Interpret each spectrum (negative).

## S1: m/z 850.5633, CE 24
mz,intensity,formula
61.9869,29,
68.9001,7,
90.0082,8,
92.0715,10,C3H10NO2-
92.0764,14,
99.8810,8,
148.1524,8,
168.0415,9,
241.0119,13,C6H10O8P-
255.2332,20,C16H31O2-
257.2287,19,C19H29-
279.2336,12,C18H31O2-
281.2488,83,C18H33O2-
282.2534,17,
301.2175,100,C20H29O2-
302.2208,20,
319.2290,19,C20H31O3-
327.2327,22,C22H31O2-
405.2791,23,C21H42O5P-
411.8031,11,
585.3580,10,C31H54O8P-
790.5414,49,C45H77NO8P- (loss of C2H4O2)
791.5402,19,
ID: PC 18:1_20:5, C46H80NO8P, [M+HCOO]-; phosphatidylcholine by its class-specific fragments. Retention time: 12.2 min.

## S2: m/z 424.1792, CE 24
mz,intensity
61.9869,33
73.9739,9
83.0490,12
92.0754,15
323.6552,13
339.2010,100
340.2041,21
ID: Not annotated. Retention time: 12.3 min.

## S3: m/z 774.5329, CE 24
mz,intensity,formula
61.9870,11,
70.0662,3,
92.0744,7,
112.9846,4,
131.0168,3,
168.0425,8,C4H11NO4P-
225.1853,6,
227.2022,19,C14H27O2-
251.2018,41,C16H27O2-
253.1918,6,
253.2178,100,C16H29O2-
253.2441,7,
254.2212,14,
255.2336,16,C16H31O2-
277.2177,8,C18H29O2-
279.2334,26,C18H31O2-
281.2493,5,C18H33O2-
306.8614,4,
369.4043,3,
514.4404,4,
714.5082,32,C39H73NO8P- (loss of C2H4O2)
715.5123,10,
ID: Level 3: PC 16:1_16:1 | C40H76NO8P | [M+HCOO]-. Retention time: 12.3 min.

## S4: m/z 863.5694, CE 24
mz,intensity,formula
61.9869,6,
83.0238,6,
89.0227,4,
92.0753,9,
152.9953,10,C3H6O5P-
178.1456,4,
223.0022,13,C6H8O7P-
235.7287,4,
241.0120,37,C6H10O8P-
255.2330,5,C16H31O2-
281.2497,29,C18H33O2-
282.2523,7,
283.2664,26,
284.2684,5,
301.2181,7,C20H29O2-
327.2346,8,C22H31O2-
362.1003,4,
395.2217,4,C18H36O7P-
419.2573,17,C21H40O6P-
579.2936,6,C27H48O11P-
581.3071,13,
582.3115,5,
594.1823,5,
765.4277,4,
790.5344,6,
820.3238,5,
863.5681,100,precursor
ID: Fragments are those of a phosphatidylinositol. Mass fits PI 18:0_18:1, C45H85O13P, as [M-H]-. Retention time: 12.4 min.

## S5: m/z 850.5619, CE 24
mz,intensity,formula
59.0348,16,
61.9870,90,
92.0763,25,
94.0011,22,
94.0359,16,
121.0283,20,
241.0104,20,
255.2338,63,C16H31O2-
269.2493,20,C17H33O2-
281.2498,79,C18H33O2-
283.2438,29,C21H31-
301.2177,55,C20H29O2-
324.7242,19,
327.2326,100,C22H31O2-
354.2624,22,
480.3158,24,
516.3932,21,
588.5634,21,
790.5397,36,C45H77NO8P- (loss of C2H4O2)
791.5370,34,
ID: Fragments are those of a phosphatidylcholine. Mass fits PC 38:6, C46H80NO8P, as [M+HCOO]-. Retention time: 12.4 min.

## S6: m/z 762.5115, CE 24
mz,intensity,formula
59.0125,8,
61.9871,54,
78.9578,6,
87.0589,5,
92.0753,11,
140.0111,6,
225.1861,9,C14H25O2-
227.2019,33,C14H27O2-
239.2018,8,C15H27O2-
241.2176,54,C15H29O2-
253.2179,100,C16H29O2-
254.2209,11,
255.2339,43,C16H31O2-
256.2362,6,
257.2276,11,C19H29-
267.2335,27,C17H31O2-
281.2226,7,
281.2499,38,C18H33O2-
283.2437,24,C21H31-
301.2167,41,
327.2336,40,C22H31O2-
328.2366,8,
452.2805,10,
530.4069,6,
577.3120,6,
627.5220,10,
702.5110,29,
703.5165,15,
706.9730,7,
717.5736,7,
762.5084,7,precursor
ID: Level 3: PE 38:6 | C43H74NO8P | [M-H]-. Retention time: 12.4 min.

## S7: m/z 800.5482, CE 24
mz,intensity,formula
61.9869,5,
83.0238,2,
92.0736,4,
168.0429,3,
251.2018,4,C16H27O2-
253.2184,15,C16H29O2-
255.2337,32,C16H31O2-
256.2372,4,
277.2180,100,C18H29O2-
278.2212,13,
279.2337,16,C18H31O2-
280.2357,3,
281.2495,5,C18H33O2-
480.3101,5,C23H47NO7P-
740.5282,20,
741.5324,9,
ID: [M+HCOO]- of PC 34:3, C42H78NO8P (rule-based lipid annotation). Retention time: 12.5 min.

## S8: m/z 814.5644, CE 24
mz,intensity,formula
59.0125,10,
61.9870,8,
86.1234,3,
87.8865,3,
92.0741,5,
127.0001,7,
168.0427,6,C4H11NO4P-
213.1681,4,
224.0697,4,
241.1333,4,
244.7368,4,
251.2026,7,C16H27O2-
253.2174,16,C16H29O2-
254.2207,4,
255.2339,33,C16H31O2-
256.2364,5,
260.8981,4,
267.2332,6,C17H31O2-
277.2180,100,C18H29O2-
278.2212,14,
279.2337,32,C18H31O2-
280.2387,5,
281.2508,4,
301.2173,8,C20H29O2-
339.7769,4,
648.5195,5,
684.6063,5,
740.5267,26,C41H75NO8P- (loss of C3H6O2)
741.5297,12,
747.5035,5,
754.5449,6,
ID: Composition C44H81NO10P-; not identified further. Likely class: Glycerophospholipids. Confidence 0.98. Retention time: 12.5 min.

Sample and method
Sample origin: Homo sapiens
Acquired on: Thermo Q Exactive Orbitrap
This injection: strain: THP1; material: cultured cells; genotype: IFITM3 overexpression; chromatography: Reversed phase; ACQUITY UPLC HSS T3 (150 x 2.1mm,1.8um); group: THP1 Oe-IFITM3
Title: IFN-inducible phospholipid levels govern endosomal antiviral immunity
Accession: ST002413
